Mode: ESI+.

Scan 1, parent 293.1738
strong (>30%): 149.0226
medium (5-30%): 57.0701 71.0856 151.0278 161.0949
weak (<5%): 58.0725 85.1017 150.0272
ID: C17H25O4+; most likely C17H24O4 as [M+H]+. No structure assigned. Class: Benzene and substituted derivatives. Retention 16.9 min.
Ranked candidates for C17H24O4 [M+H]+: monoisononyl phthalate, CC(C)CCCCCCOC(=O)c1ccccc1C(=O)O: 11% | 2-nonoxycarbonylbenzoic acid, CCCCCCCCCOC(=O)c1ccccc1C(=O)O: 9% | something else: 80%
Peak assignments: 161.0949: C11H13O+ | 149.0226: C8H5O3+ | 85.1017: C6H13+ | 71.0856: C5H11+ | 57.0701: C4H9+

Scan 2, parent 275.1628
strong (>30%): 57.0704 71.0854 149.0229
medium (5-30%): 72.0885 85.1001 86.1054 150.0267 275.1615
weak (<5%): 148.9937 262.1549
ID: Ion formula C17H23O3+; adduct and structure open. Retention 17.3 min.
Ranked candidates for C17H24O4 [M+H-H2O]+: monoisononyl phthalate, CC(C)CCCCCCOC(=O)c1ccccc1C(=O)O: 22% | 2-(3,5,5-trimethylhexoxycarbonyl)benzoic acid, CC(CCOC(=O)c1ccccc1C(=O)O)CC(C)(C)C: 5% | something else: 73%
Peak assignments: 275.1615: C17H23O3+ precursor | 149.0229: C8H5O3+ | 85.1001: C6H13+ | 71.0854: C5H11+ | 57.0704: C4H9+

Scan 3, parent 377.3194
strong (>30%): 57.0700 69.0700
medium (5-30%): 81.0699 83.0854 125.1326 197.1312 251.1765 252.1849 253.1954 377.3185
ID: Ion formula C28H41+; adduct and structure open. Class: Steroids and steroid derivatives. Retention 17.4 min.
Peak assignments: 377.3185: C28H41+ precursor | 253.1954: C19H25+ | 197.1312: C15H17+ | 125.1326: C9H17+ | 83.0854: C6H11+ | 81.0699: C6H9+ | 69.0700: C5H9+ | 57.0700: C4H9+

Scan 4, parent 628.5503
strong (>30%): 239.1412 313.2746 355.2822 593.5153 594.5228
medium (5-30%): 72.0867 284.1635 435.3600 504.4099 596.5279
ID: Ion formula C37H74NO6+; adduct and structure open. Class: Glycerolipids. Retention 21.4 min.
Peak assignments: 596.5279: C36H70NO5+ | 593.5153: C37H69O5+ | 355.2822: C21H39O4+ | 313.2746: C19H37O3+ | 239.1412: C17H19O+

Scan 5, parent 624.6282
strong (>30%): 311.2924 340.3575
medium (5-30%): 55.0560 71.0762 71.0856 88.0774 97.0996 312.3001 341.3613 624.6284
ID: Ion formula C40H82NO3+; adduct and structure open. Retention 21.9 min.
Peak assignments: 624.6284: C40H82NO3+ precursor | 340.3575: C22H46NO+ | 311.2924: C20H39O2+ | 71.0856: C5H11+

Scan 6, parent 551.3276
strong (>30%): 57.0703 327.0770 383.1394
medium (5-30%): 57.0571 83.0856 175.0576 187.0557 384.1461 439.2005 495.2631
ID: Ion formula C34H48O4P+; adduct and structure open. Retention 22.1 min.
Peak assignments: 495.2631: C30H40O4P+ | 439.2005: C26H32O4P+ | 384.1461: C22H25O4P+• | 383.1394: C22H24O4P+ | 327.0770: C18H16O4P+ | 83.0856: C6H11+ | 57.0703: C4H9+

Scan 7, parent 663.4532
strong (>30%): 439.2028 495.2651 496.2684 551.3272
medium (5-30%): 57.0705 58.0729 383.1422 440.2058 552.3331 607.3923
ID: Tentative: Tris(2,4-di-tert-butylphenyl)phosphate (C42H63O4P, [M+H]+), CC(C)(C)c1ccc(OP(=O)(Oc2ccc(C(C)(C)C)cc2C(C)(C)C)Oc2ccc(C(C)(C)C)cc2C(C)(C)C)c(C(C)(C)C)c1, or a close isomer. Retention 22.5 min.
Peak assignments: 607.3923: C38H56O4P+ | 551.3272: C34H48O4P+ | 495.2651: C30H40O4P+ | 439.2028: C26H32O4P+ | 383.1422: C22H24O4P+

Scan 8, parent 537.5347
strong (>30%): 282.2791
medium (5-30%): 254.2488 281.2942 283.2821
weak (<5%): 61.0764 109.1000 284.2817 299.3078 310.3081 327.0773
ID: C34H69N2O2+; most likely C34H68N2O2 as [M+H]+. No structure assigned. Retention 22.5 min.
Ranked candidates for C34H68N2O2 [M+H]+: N-[2-(hexadecanoylamino)ethyl]hexadecanamide, CCCCCCCCCCCCCCCC(=O)NCCNC(=O)CCCCCCCCCCCCCCC: 50% | something else: 50%
Peak assignments: 310.3081: C20H40NO+ | 282.2791: C18H36NO+ | 281.2942: C18H37N2+ | 254.2488: C16H32NO+

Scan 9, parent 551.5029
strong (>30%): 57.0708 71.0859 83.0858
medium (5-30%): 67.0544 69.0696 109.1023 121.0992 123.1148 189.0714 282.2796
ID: Ion formula C35H67O4+; adduct and structure open. Retention 23.8 min.
Peak assignments: 83.0858: C6H11+ | 71.0859: C5H11+ | 69.0696: C5H9+ | 67.0544: C5H7+ | 57.0708: C4H9+

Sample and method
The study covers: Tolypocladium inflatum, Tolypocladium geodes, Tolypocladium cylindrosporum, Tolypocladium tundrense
Acquired on: 6545 Q-TOF LC/MS
Preparation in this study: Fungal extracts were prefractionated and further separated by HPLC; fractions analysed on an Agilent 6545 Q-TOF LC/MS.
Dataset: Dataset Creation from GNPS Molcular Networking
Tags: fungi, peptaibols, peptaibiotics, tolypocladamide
